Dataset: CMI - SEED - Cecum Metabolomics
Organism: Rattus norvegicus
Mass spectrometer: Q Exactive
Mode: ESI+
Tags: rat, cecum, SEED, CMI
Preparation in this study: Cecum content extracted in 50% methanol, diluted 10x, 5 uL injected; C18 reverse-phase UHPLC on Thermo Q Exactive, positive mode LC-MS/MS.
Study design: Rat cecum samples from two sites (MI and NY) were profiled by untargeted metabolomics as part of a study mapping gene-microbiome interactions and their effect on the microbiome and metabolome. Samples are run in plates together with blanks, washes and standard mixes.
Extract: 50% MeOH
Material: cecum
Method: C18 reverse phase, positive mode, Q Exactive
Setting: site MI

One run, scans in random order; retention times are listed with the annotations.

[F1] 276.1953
67.045|5%; 71.095|6%; 101.060|7% C5H9O2+; 111.055|8%; 122.162|6%; 145.143|7%; 176.131|7%; 176.143|57% C12H18N+; 230.979|6%; 276.195|100% C17H26NO2+ (precursor)
What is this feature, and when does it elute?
Likely formula C17H25NO2 ([M+H]+, ion C17H26NO2+). (p = 0.96). Eluted at 3.6 min.

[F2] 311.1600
52.998|3%; 53.956|2%; 55.055|3% C4H7+; 83.022|3%; 122.035|3% C7H6O2+•; 193.097|6% C10H13N2O2+; 211.107|17% C10H15N2O3+; 279.938|3%; 293.149|4% C15H21N2O4+ (loss of H2O); 311.161|100% C15H23N2O5+ (precursor)
Identity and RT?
Ion formula probably C15H23N2O5+. (p = 0.54). Eluted at 2.3 min.

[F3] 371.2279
87.044|4% C4H7O2+; 89.060|100% C4H9O2+ from *CCOCCO; 133.086|51% C6H13O3+ from *CCOCCOCCO; 134.090|3%; 177.112|11% C8H17O4+ from *CCOCCOCCOCCO; 266.099|3%
What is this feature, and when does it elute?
C16H34O9, seen as [M+H]+; assigned to Octaethylene glycol, OCCOCCOCCOCCOCCOCCOCCOCCO. (p = 0.92). Eluted at 2.5 min.
Possible structures for C16H34O9 [M+H]+ (probability): Octaethylene glycol, OCCOCCOCCOCCOCCOCCOCCOCCO (0.92); something else (0.08)

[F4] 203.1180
74.890|4%; 85.865|3%; 86.097|16%; 144.081|100% C10H10N+ (loss of C2H5NO); 186.091|8% C12H12NO+ (loss of NH3)
Which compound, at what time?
Likely formula C12H14N2O ([M+H]+, ion C12H15N2O+). Class: Indoles and derivatives. (p = 0.98). Eluted at 3.3 min.
Possible structures for C12H14N2O [M+H]+ (probability): N-Acetyltryptamine, CC(=O)NCCc1c[nH]c2ccccc12 (0.19); something else (0.81)

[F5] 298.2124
69.070|4% C5H9+; 105.962|4%; 110.071|70% C5H8N3+; 112.087|6% C5H10N3+; 123.044|7% C7H7O2+; 156.077|28% C6H10N3O2+; 218.153|5% C14H20NO+ (loss of CH8N2O2); 218.920|4%; 252.207|31% C14H26N3O+ (loss of CH2O2); 298.212|100% C15H28N3O3+ (precursor)
What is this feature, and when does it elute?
Likely formula C15H27N3O3 ([M+H]+, ion C15H28N3O3+). Class: Carboxylic acids and derivatives. (p = 0.74). Eluted at 2.5 min.

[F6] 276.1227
55.055|13% C4H7+; 58.964|5%; 70.066|7% C4H8N+; 101.060|25% C5H9O2+; 176.070|71% C10H10NO2+; 184.094|6%; 276.123|100% C15H18NO4+ (precursor)
Annotation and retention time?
The ion is C15H18NO4+. (p = 0.99). Eluted at 2.4 min.

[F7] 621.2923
140.071|44% C7H10NO2+; 148.076|46% C9H10NO+; 164.071|59% C9H10NO2+; 166.086|56% C9H12NO2+; 287.138|30% C16H19N2O3+; 297.123|34% C17H17N2O3+; 311.138|100% C18H19N2O3+; 313.154|60% C18H21N2O3+; 339.133|48% C19H19N2O4+; 452.217|34% C25H30N3O5+
Identity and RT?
Likely formula C33H40N4O8 ([M+H]+, ion C33H41N4O8+). (p = 0.95). Eluted at 3.7 min.

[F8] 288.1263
72.003|7%; 87.026|11% C4H7S+; 90.977|17%; 95.085|33% C7H11+; 121.103|8%; 122.061|11% C7H8NO+; 201.095|38% C10H17O2S+ (loss of C3H5NO2); 228.105|12% C11H18NO2S+ (loss of C2H4O2); 242.121|100% C12H20NO2S+ (loss of CH2O2); 288.125|49% C13H22NO4S+ (precursor)
What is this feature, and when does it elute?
The ion is C13H22NO4S+. Class: Carboxylic acids and derivatives. (p = 0.91). Eluted at 3.1 min.
